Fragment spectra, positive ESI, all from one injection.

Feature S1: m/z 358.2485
'302.1862': 100 C17H24N3O2+ (C4H8 lost)
'358.2487': 36 C21H32N3O2+ (precursor)
'275.1754': 14 C16H23N2O2+ (C5H9N lost)
'343.2251': 3
What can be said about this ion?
Likely formula C21H31N3O2 ([M+H]+, ion C21H32N3O2+). Estimated probability 0.97. Elutes at 8.0 min.

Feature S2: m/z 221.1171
'99.0441': 100 C5H7O2+ (C8H10O lost)
'221.1170': 28 C13H17O3+ (precursor)
'175.1116': 9 C12H15O+ (CH2O2 lost)
'203.1065': 8 C13H15O2+ (H2O lost)
'163.1115': 4
'119.0855': 4
'147.0802': 4
'175.0755': 3
'161.0959': 3
'179.1066': 2
'161.1323': 2
What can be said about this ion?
Likely formula C13H16O3 ([M+H]+, ion C13H17O3+). Estimated probability 0.97. Elutes at 6.2 min.
Ranked candidates for C13H16O3 [M+H]+: 5-(4-ethoxyphenyl)-5-methyloxolan-2-one, CCOc1ccc(C2(C)CCC(=O)O2)cc1, p=10%; 1-(4-ethoxyphenyl)pentane-1,4-dione, CCOc1ccc(C(=O)CCC(C)=O)cc1, p=4%; none of these, p=86%

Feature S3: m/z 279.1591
'149.0231': 100 C8H5O3+ (C8H18O lost)
'109.1011': 70 C8H13+ (C8H10O4 lost)
'261.1846': 59
'121.1010': 51 C9H13+ (C7H10O4 lost)
'149.0596': 48 C9H9O2+ (C7H14O2 lost)
'95.0855': 47 C7H11+ (C9H12O4 lost)
'137.0959': 46 C9H13O+ (C7H10O3 lost)
'123.1168': 41 C9H15+ (C7H8O4 lost)
'261.2209': 35
'135.1166': 32 C10H15+ (C6H8O4 lost)
'243.1745': 31
'107.0853': 28 C8H11+ (C8H12O4 lost)
'123.0803': 26 C8H11O+ (C8H12O3 lost)
'191.1068': 26 C12H15O2+ (C4H8O2 lost)
'223.1328': 26 C13H19O3+ (C3H4O lost)
'151.1479': 26 C11H19+ (C5H4O4 lost)
'137.1319': 26 C10H17+ (C6H6O4 lost)
'149.0959': 25 C10H13O+ (C6H10O3 lost)
'151.1118': 24 C10H15O+ (C6H8O3 lost)
'205.1217': 24 C13H17O2+ (C3H6O2 lost)
'139.1115': 24 C9H15O+ (C7H8O3 lost)
'163.1113': 22 C11H15O+ (C5H8O3 lost)
'149.1324': 21 C11H17+ (C5H6O4 lost)
'97.0648': 19 C6H9O+ (C10H14O3 lost)
'125.0959': 18 C8H13O+ (C8H10O3 lost)
'177.1278': 17 C12H17O+ (C4H6O3 lost)
'119.0856': 16 C9H11+ (C7H12O4 lost)
'111.0805': 16 C7H11O+ (C9H12O3 lost)
Which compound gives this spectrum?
Likely formula C16H22O4 ([M+H]+, ion C16H23O4+). Estimated probability 1.00. Elutes at 10.5 min.
Ranked candidates for C16H22O4 [M+H]+: Dibutyl phthalate, CCCCOC(=O)c1ccccc1C(=O)OCCCC, p=16%; Octyl hydrogen phthalate, CCCCCCCCOC(=O)c1ccccc1C(=O)O, p=4%; none of these, p=80%

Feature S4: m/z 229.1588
'229.1587': 100 C16H21O+ (precursor)
'201.1274': 31 C14H17O+ (C2H4 lost)
'187.1117': 15 C13H15O+ (C3H6 lost)
'159.0805': 15 C11H11O+ (C5H10 lost)
'173.0961': 14 C12H13O+ (C4H8 lost)
'200.1195': 5 C14H16O+•
'145.0648': 2 C10H9O+ (C6H12 lost)
'135.0804': 2 C9H11O+ (C7H10 lost)
'169.1336': 2
'107.0856': 1 C8H11+ (C8H10O lost)
'172.0884': 1
'211.1444': 1
'113.1074': 1
'173.1317': 1
'187.1433': 1
'186.1036': 1
Annotation?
Composition C16H21O+; not identified further. Estimated probability 0.99. Elutes at 10.6 min.

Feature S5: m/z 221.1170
'221.1172': 100 C13H17O3+ (precursor)
'193.0859': 98 C11H13O3+ (C2H4 lost)
'149.0596': 74 C9H9O2+ (C4H8O lost)
'203.1067': 33 C13H15O2+ (H2O lost)
'121.0648': 15 C8H9O+ (C5H8O2 lost)
'177.0910': 13 C11H13O2+ (C2H4O lost)
'175.1118': 12 C12H15O+ (CH2O2 lost)
'149.0961': 9 C10H13O+ (C3H4O2 lost)
'165.0545': 8 C9H9O3+ (C4H8 lost)
'135.0804': 6 C9H11O+ (C4H6O2 lost)
'151.0754': 6 C9H11O2+ (C4H6O lost)
'165.0909': 6 C10H13O2+ (C3H4O lost)
'179.0704': 6 C10H11O3+ (C3H6 lost)
'175.0754': 5 C11H11O2+ (C2H6O lost)
'163.1118': 5 C11H15O+ (C2H2O2 lost)
'179.1068': 4 C11H15O2+ (C2H2O lost)
'137.0596': 4 C8H9O2+ (C5H8O lost)
'147.0804': 4
'203.1430': 3
'107.0492': 3
'99.0441': 3
'131.0491': 3
'105.0699': 3
'121.0287': 2
'147.0441': 2
'161.0961': 2
Identity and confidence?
Composition C13H17O3+; not identified further. Estimated probability 1.00. Elutes at 7.2 min.

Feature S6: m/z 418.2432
'201.1120': 100 C10H17O4+
'129.0546': 32 C6H9O3+
'111.0441': 26 C6H7O2+
'183.1014': 23 C10H15O3+
'401.2170': 22 C20H33O8+ (NH3 lost)
'329.1593': 10
'101.0597': 9 C5H9O2+
'147.0652': 8 C6H11O4+
'255.1591': 7 C14H23O4+ (C6H13NO4 lost)
'311.1487': 5
'97.0650': 2
'105.0699': 2
'99.0443': 2
'113.0597': 2
Which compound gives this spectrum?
Formula C20H32O8, ion [M+NH4]+. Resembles (AA-BD)2 cylic (O=C1CCCCC(=O)OCCCCOC(=O)CCCCC(=O)OCCCCO1) but not peak for peak; possibly an isomer. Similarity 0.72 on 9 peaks. Elutes at 7.5 min.

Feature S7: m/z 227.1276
'167.1065': 100 C10H15O2+ (C2H4O2 lost)
'227.1276': 92 C12H19O4+ (precursor)
'191.1065': 54 C12H15O2+ (2 H2O lost)
'209.1170': 53 C12H17O3+ (H2O lost)
'181.1220': 25 C11H17O2+ (CH2O2 lost)
'113.0597': 21 C6H9O2+ (C6H10O2 lost)
'123.0803': 19 C8H11O+ (C4H8O3 lost)
'163.1114': 18 C11H15O+ (CH2O2 + H2O lost)
'149.0961': 18 C10H13O+ (C2H6O3 lost)
'121.1011': 17 C9H13+ (C3H6O4 lost)
'169.0860': 14 C9H13O3+ (C3H6O lost)
'139.1115': 12 C9H15O+ (C3H4O3 lost)
'209.1532': 12
'173.0957': 10 C12H13O+ (3 H2O lost)
'177.0907': 10 C11H13O2+ (CH6O2 lost)
'135.0805': 10 C9H11O+ (C3H8O3 lost)
'107.0855': 9 C8H11+ (C4H8O4 lost)
'109.0646': 8 C7H9O+ (C5H10O3 lost)
'125.0961': 6 C8H13O+ (C4H6O3 lost)
'139.0753': 6 C8H11O2+ (C4H8O2 lost)
'111.0802': 6 C7H11O+ (C5H8O3 lost)
'99.0441': 6 C5H7O2+ (C7H12O2 lost)
'185.1172': 5 C10H17O3+ (C2H2O lost)
'135.1169': 5 C10H15+ (C2H4O4 lost)
'153.0905': 5 C9H13O2+ (C3H6O2 lost)
'127.0751': 4 C7H11O2+ (C5H8O2 lost)
'191.1426': 4
'145.1010': 4
Which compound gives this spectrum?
Composition C12H19O4+; not identified further. Estimated probability 0.99. Elutes at 5.0 min.

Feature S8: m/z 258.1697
'113.0596': 100 C6H9O2+ (C7H15NO2 lost)
'223.1325': 70 C13H19O3+ (H2O + NH3 lost)
'111.0803': 65 C7H11O+ (C6H13NO3 lost)
'241.1432': 51 C13H21O4+ (NH3 lost)
'258.1708': 18 C13H24NO4+ (precursor)
'195.1376': 17 C12H19O2+ (CH5NO2 lost)
'205.1219': 9 C13H17O2+ (2 H2O + NH3 lost)
'177.1273': 7 C12H17O+ (CH7NO3 lost)
'240.1959': 4
'241.1066': 2
'121.1009': 2
What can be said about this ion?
Composition C13H24NO4+; not identified further. Class: Lactones. Estimated probability 1.00. Elutes at 5.0 min.

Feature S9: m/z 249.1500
'249.1481': 100 C15H21O3+ (precursor)
'149.0596': 46 C9H9O2+ (C6H12O lost)
'177.0909': 28 C11H13O2+ (C4H8O lost)
'203.1429': 26 C14H19O+ (CH2O2 lost)
'231.1379': 25 C15H19O2+ (H2O lost)
'127.0753': 22 C7H11O2+ (C8H10O lost)
'135.0803': 21 C9H11O+ (C6H10O2 lost)
'189.1272': 16 C13H17O+ (C2H4O2 lost)
'231.1743': 14
'99.0805': 14 C6H11O+ (C9H10O2 lost)
'175.1117': 12 C12H15O+ (C3H6O2 lost)
'231.1016': 9
'189.0909': 9 C12H13O2+ (C3H8O lost)
'203.1067': 8 C13H15O2+ (C2H6O lost)
'175.1479': 8 C13H19+ (C2H2O3 lost)
'175.0756': 8 C11H11O2+ (C4H10O lost)
'113.0597': 7 C6H9O2+ (C9H12O lost)
'191.1066': 7 C12H15O2+ (C3H6O lost)
'137.0959': 7 C9H13O+ (C6H8O2 lost)
'221.1170': 6 C13H17O3+ (C2H4 lost)
'161.0958': 6 C11H13O+ (C4H8O2 lost)
'121.1010': 6 C9H13+ (C6H8O3 lost)
'165.0913': 6 C10H13O2+ (C5H8O lost)
'149.0960': 5 C10H13O+ (C5H8O2 lost)
'179.0703': 5 C10H11O3+ (C5H10 lost)
'123.0803': 5 C8H11O+ (C7H10O2 lost)
'207.1379': 4 C13H19O2+ (C2H2O lost)
'203.1792': 4
Which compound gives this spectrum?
Likely formula C15H20O3 ([M+H]+, ion C15H21O3+). Estimated probability 0.92. Elutes at 7.4 min.

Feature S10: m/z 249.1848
'249.1845': 100 C16H25O2+ (precursor)
'135.0802': 29 C9H11O+ (C7H14O lost)
'231.1378': 26
'175.1116': 22 C12H15O+ (C4H10O lost)
'203.1428': 14 C14H19O+ (C2H6O lost)
'151.0753': 14 C9H11O2+ (C7H14 lost)
'193.1222': 13 C12H17O2+ (C4H8 lost)
'149.0959': 11 C10H13O+ (C6H12O lost)
'231.1740': 9 C16H23O+ (H2O lost)
'109.1011': 8 C8H13+ (C8H12O2 lost)
'163.1116': 5 C11H15O+ (C5H10O lost)
'179.1066': 4 C11H15O2+ (C5H10 lost)
'147.0802': 4 C10H11O+ (C6H14O lost)
'189.1272': 4 C13H17O+ (C3H8O lost)
'165.0909': 3 C10H13O2+ (C6H12 lost)
'107.0491': 3 C7H7O+ (C9H18O lost)
'161.0958': 3 C11H13O+ (C5H12O lost)
'149.0594': 3 C9H9O2+ (C7H16 lost)
'177.1272': 3 C12H17O+ (C4H8O lost)
'179.0701': 2
'133.0647': 2 C9H9O+ (C7H16O lost)
'191.1432': 1 C13H19O+ (C3H6O lost)
'189.0908': 1
'123.0802': 1 C8H11O+ (C8H14O lost)
'205.1584': 1
'121.0648': 1
'175.1475': 1
'207.1374': 1
Which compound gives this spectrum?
Likely formula C16H24O2 ([M+H]+, ion C16H25O2+). Estimated probability 0.98. Elutes at 9.8 min.

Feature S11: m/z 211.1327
'151.1116': 100 C10H15O+ (C2H4O2 lost)
'193.1221': 41 C12H17O2+ (H2O lost)
'211.1320': 33 C12H19O3+ (precursor)
'147.1167': 33 C11H15+ (CH2O2 + H2O lost)
'165.1272': 15 C11H17O+ (CH2O2 lost)
'175.1115': 14 C12H15O+ (2 H2O lost)
'123.0803': 10 C8H11O+ (C4H8O2 lost)
'119.0855': 7 C9H11+ (C3H8O3 lost)
'123.1167': 6 C9H15+ (C3H4O3 lost)
'107.0854': 6 C8H11+ (C4H8O3 lost)
'115.0753': 6 C6H11O2+ (C6H8O lost)
'109.1011': 5 C8H13+ (C4H6O3 lost)
'137.0959': 4
'121.1011': 3
'109.0648': 3
'149.1322': 3
'133.1013': 3
'153.0909': 3
'97.0648': 3
'113.0596': 2
'164.1066': 2
'169.1217': 2
'111.0805': 2
'151.0778': 2
Best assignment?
Likely formula C12H18O3 ([M+H]+, ion C12H19O3+). Estimated probability 0.85. Elutes at 4.4 min.

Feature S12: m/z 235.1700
'235.1685': 100 C15H23O2+ (precursor)
'113.0597': 48 C6H9O2+ (C9H14 lost)
'217.1227': 9
'177.0907': 7 C11H13O2+ (C4H10 lost)
'217.1585': 7 C15H21O+ (H2O lost)
'175.1115': 6 C12H15O+ (C3H8O lost)
'189.1274': 5 C13H17O+ (C2H6O lost)
'177.1273': 4 C12H17O+ (C3H6O lost)
'216.1098': 4
'179.1067': 4 C11H15O2+ (C4H8 lost)
'165.0910': 3 C10H13O2+ (C5H10 lost)
'135.0803': 3 C9H11O+ (C6H12O lost)
'149.0595': 3 C9H9O2+ (C6H14 lost)
'193.1585': 3 C13H21O+ (C2H2O lost)
'175.1478': 2 C13H19+ (C2H4O2 lost)
'217.0852': 2
'161.0960': 2 C11H13O+ (C4H10O lost)
'193.1226': 2 C12H17O2+ (C3H6 lost)
'189.1638': 2 C14H21+ (CH2O2 lost)
'123.0803': 2
'161.1324': 2
'189.0909': 2
'159.1169': 2
'202.1224': 1
'137.0959': 1
'119.0854': 1
'175.0754': 1
'151.0753': 1
Annotation?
Likely formula C15H22O2 ([M+H]+, ion C15H23O2+). Estimated probability 0.92. Elutes at 7.0 min.

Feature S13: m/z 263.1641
'113.0960': 100 C7H13O+ (C9H10O2 lost)
'141.0909': 65 C8H13O2+ (C8H10O lost)
'263.1631': 55 C16H23O3+ (precursor)
'165.0909': 52 C10H13O2+ (C6H10O lost)
'191.1065': 50 C12H15O2+ (C4H8O lost)
'177.0908': 46 C11H13O2+ (C5H10O lost)
'99.0804': 43 C6H11O+ (C10H12O2 lost)
'149.0595': 30 C9H9O2+ (C7H14O lost)
'245.1536': 22 C16H21O2+ (H2O lost)
'193.0493': 22
'135.0803': 16 C9H11O+ (C7H12O2 lost)
'205.1220': 12 C13H17O2+ (C3H6O lost)
'123.0803': 10 C8H11O+ (C8H12O2 lost)
'217.1593': 10 C15H21O+ (CH2O2 lost)
'245.1168': 10
'217.1218': 9 C14H17O2+ (C2H6O lost)
'163.1114': 8 C11H15O+ (C5H8O2 lost)
'95.0855': 8 C7H11+ (C9H12O3 lost)
'189.1273': 8 C13H17O+ (C3H6O2 lost)
'175.1116': 7 C12H15O+ (C4H8O2 lost)
'149.0958': 7 C10H13O+ (C6H10O2 lost)
'189.0909': 7 C12H13O2+ (C4H10O lost)
'203.1429': 6 C14H19O+ (C2H4O2 lost)
'235.1323': 5 C14H19O3+ (C2H4 lost)
'205.1587': 5 C14H21O+ (C2H2O2 lost)
'147.0802': 5 C10H11O+ (C6H12O2 lost)
'137.0594': 5 C8H9O2+ (C8H14O lost)
'109.1010': 5 C8H13+ (C8H10O3 lost)
What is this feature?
Likely formula C16H22O3 ([M+H]+, ion C16H23O3+). Estimated probability 0.95. Elutes at 9.1 min.

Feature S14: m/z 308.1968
'308.1969': 100 C16H26N3O3+ (precursor)
'207.1126': 52 C11H15N2O2+ (C5H11NO lost)
'224.1392': 33 C11H18N3O2+ (C5H8O lost)
'102.0914': 4 C5H12NO+
'290.1866': 4 C16H24N3O2+ (H2O lost)
'291.1702': 3 C16H23N2O3+ (NH3 lost)
'225.1233': 2
Best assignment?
Composition C16H26N3O3+; not identified further. Estimated probability 1.00. Elutes at 10.9 min.

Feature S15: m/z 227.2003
'191.1793': 100 C14H23+ (2 H2O lost)
'151.1481': 99 C11H19+ (C3H8O2 lost)
'227.1994': 77 C14H27O2+ (precursor)
'109.1012': 56 C8H13+ (C6H14O2 lost)
'95.0855': 53 C7H11+ (C7H16O2 lost)
'149.1323': 49 C11H17+ (C3H10O2 lost)
'121.1011': 42 C9H13+ (C5H14O2 lost)
'123.1168': 39 C9H15+ (C5H12O2 lost)
'135.1168': 38
'107.0855': 19 C8H11+ (C6H16O2 lost)
'209.1531': 15
'139.1115': 13 C9H15O+ (C5H12O lost)
'199.1116': 12
'181.1586': 12 C12H21O+ (C2H6O lost)
'99.0804': 12 C6H11O+ (C8H16O lost)
'127.1117': 11 C8H15O+ (C6H12O lost)
'209.1898': 10 C14H25O+ (H2O lost)
'167.1444': 10
'125.0960': 9 C8H13O+ (C6H14O lost)
'97.1012': 9 C7H13+ (C7H14O2 lost)
'153.1275': 7 C10H17O+ (C4H10O lost)
'113.0962': 7 C7H13O+ (C7H14O lost)
'165.1631': 6 C12H21+ (C2H6O2 lost)
'141.1270': 6 C9H17O+ (C5H10O lost)
'163.1489': 6 C12H19+ (C2H8O2 lost)
'123.0801': 6 C8H11O+ (C6H16O lost)
'137.1324': 5 C10H17+ (C4H10O2 lost)
'111.1171': 5 C8H15+ (C6H12O2 lost)
Identity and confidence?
Composition C14H27O2+; not identified further. Estimated probability 1.00. Elutes at 9.0 min.

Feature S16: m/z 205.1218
'205.1220': 100 C13H17O2+ (precursor)
'177.1273': 26 C12H17O+ (CO lost)
'177.0909': 14 C11H13O2+ (C2H4 lost)
'135.0803': 11 C9H11O+ (C4H6O lost)
'149.0959': 6 C10H13O+ (C3H4O lost)
'107.0491': 4 C7H7O+ (C6H10O lost)
'187.1115': 4 C13H15O+ (H2O lost)
'163.1116': 3 C11H15O+ (C2H2O lost)
'181.0494': 2
'159.0804': 2 C11H11O+ (C2H6O lost)
'149.0596': 2 C9H9O2+ (C4H8 lost)
'163.0388': 1
'176.0831': 1
'121.0647': 1
Which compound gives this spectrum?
Composition C13H17O2+; not identified further. Estimated probability 0.99. Elutes at 8.3 min.

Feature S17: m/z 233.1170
'205.1222': 100 C13H17O2+ (CO lost)
'149.0597': 79 C9H9O2+ (C5H8O lost)
'233.1171': 48 C14H17O3+ (precursor)
'121.0283': 4
Which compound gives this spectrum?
Composition C14H17O3+; not identified further. Class: Organooxygen compounds. Estimated probability 1.00. Elutes at 4.0 min.

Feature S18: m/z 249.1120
'149.0595': 100 C9H9O2+ (C5H8O2 lost)
'189.0908': 23 C12H13O2+ (C2H4O2 lost)
'249.1119': 21 C14H17O4+ (precursor)
'203.1064': 10 C13H15O2+ (CH2O2 lost)
'221.1169': 9 C13H17O3+ (CO lost)
'121.0283': 7 C7H5O2+ (C7H12O2 lost)
'175.1115': 7 C12H15O+ (C2H2O3 lost)
'175.0753': 5 C11H11O2+ (C3H6O2 lost)
'231.1014': 5 C14H15O3+ (H2O lost)
'99.0441': 3
'179.1065': 3
'105.0335': 2
Which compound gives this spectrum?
Composition C14H17O4+; not identified further. Estimated probability 1.00. Elutes at 6.0 min.

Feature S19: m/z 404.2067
'91.0542': 100 C7H7+
'147.0649': 48 C6H11O4+
'129.0544': 20 C6H9O3+
'107.0491': 13 C7H7O+
'105.0334': 13 C7H5O+
'253.1063': 8 C13H17O5+ (C9H13NO lost)
'359.1474': 6 C20H23O6+ (C2H7N lost)
'111.0441': 6 C6H7O2+
'251.0905': 3
'97.0285': 3
'127.0388': 3
'341.1362': 3
'99.0443': 2
'267.0848': 2
What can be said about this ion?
Composition C22H30NO6+; not identified further. Estimated probability 0.94. Elutes at 5.9 min.

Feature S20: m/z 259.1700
'259.1685': 100 C17H23O2+ (precursor)
'189.0909': 16 C12H13O2+ (C5H10 lost)
'149.0595': 10 C9H9O2+ (C8H14 lost)
'201.1272': 10 C14H17O+ (C3H6O lost)
'203.1065': 8 C13H15O2+ (C4H8 lost)
'241.1583': 8 C17H21O+ (H2O lost)
'215.1428': 5 C15H19O+ (C2H4O lost)
'217.1220': 4 C14H17O2+ (C3H6 lost)
'135.0803': 4 C9H11O+ (C8H12O lost)
'217.1585': 4 C15H21O+ (C2H2O lost)
'231.1742': 4 C16H23O+ (CO lost)
'175.0753': 4 C11H11O2+ (C6H12 lost)
'175.1115': 3 C12H15O+ (C5H8O lost)
'189.1273': 3 C13H17O+ (C4H6O lost)
'137.0959': 3 C9H13O+ (C8H10O lost)
'241.1219': 3
'187.1115': 3 C13H15O+ (C4H8O lost)
'109.1011': 2 C8H13+ (C9H10O2 lost)
'173.0959': 2 C12H13O+ (C5H10O lost)
'213.1269': 2 C15H17O+ (C2H6O lost)
'161.0960': 2 C11H13O+ (C6H10O lost)
'231.1376': 2 C15H19O2+ (C2H4 lost)
'95.0856': 2 C7H11+ (C10H12O2 lost)
'149.0959': 1 C10H13O+ (C7H10O lost)
'203.1428': 1 C14H19O+ (C3H4O lost)
'201.1630': 1 C15H21+ (C2H2O2 lost)
'241.1947': 1
'199.1475': 1 C15H19+ (C2H4O2 lost)
What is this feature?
Composition C17H23O2+; not identified further. Estimated probability 0.97. Elutes at 10.3 min.

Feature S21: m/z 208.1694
'180.1744': 100 C12H22N+ (CO lost)
'208.1686': 52 C13H22NO+ (precursor)
'124.1119': 26 C8H14N+ (C5H8O lost)
'138.1276': 16 C9H16N+ (C4H6O lost)
'149.0960': 15 C10H13O+ (C3H9N lost)
'190.1585': 14 C13H20N+ (H2O lost)
'110.0963': 13 C7H12N+ (C6H10O lost)
'107.0855': 12 C8H11+ (C5H11NO lost)
'121.1010': 11 C9H13+ (C4H9NO lost)
'163.1478': 9 C12H19+ (CH3NO lost)
'150.0991': 9
'96.0808': 8 C6H10N+ (C7H12O lost)
'95.0854': 8 C7H11+ (C6H11NO lost)
'162.1357': 7
'149.0595': 7
'93.0697': 7 C7H9+ (C6H13NO lost)
'190.1203': 6
'190.0958': 6
'134.1039': 4
'190.1341': 4
'166.1315': 4
'133.1008': 4
'98.0964': 3
'114.0636': 3
'148.0762': 3
'148.1135': 3
'120.0889': 3
'97.1017': 3
Best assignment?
Composition C13H22NO+; not identified further. Estimated probability 0.93. Elutes at 5.4 min.

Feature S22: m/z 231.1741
'231.1739': 100 C16H23O+ (precursor)
'175.1115': 26 C12H15O+ (C4H8 lost)
'135.0802': 14 C9H11O+ (C7H12 lost)
'203.1427': 12 C14H19O+ (C2H4 lost)
'189.1271': 10 C13H17O+ (C3H6 lost)
'161.0959': 9 C11H13O+ (C5H10 lost)
'109.1011': 8 C8H13+ (C8H10O lost)
'149.0958': 6 C10H13O+ (C6H10 lost)
'147.0802': 6 C10H11O+ (C6H12 lost)
'203.1065': 4
'133.0647': 3 C9H9O+ (C7H14 lost)
'109.0647': 2 C7H9O+ (C9H14 lost)
'175.0757': 2
'107.0492': 2 C7H7O+ (C9H16 lost)
'189.0911': 2
'213.1271': 2
'149.0595': 1
'159.0803': 1
'185.1326': 1
'121.0642': 1
'161.1323': 1
'173.0963': 1
'187.1115': 1
'95.0856': 1
'175.1459': 1
'171.1170': 1
'161.0595': 1
Which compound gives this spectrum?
Composition C16H23O+; not identified further. Estimated probability 0.99. Elutes at 10.0 min.

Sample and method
Species: Homo sapiens
Instrument: LTQ Orbitrap Velos
Preparation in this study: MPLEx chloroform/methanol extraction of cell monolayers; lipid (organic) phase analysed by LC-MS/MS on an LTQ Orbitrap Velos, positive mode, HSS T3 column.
Run details: treatment: icMERS-CoV infection; method: lipidomics LC-MS/MS positive mode, HSS T3 column, LTQ Orbitrap Velos; time: 0 h; material: primary human airway epithelial cells
Project: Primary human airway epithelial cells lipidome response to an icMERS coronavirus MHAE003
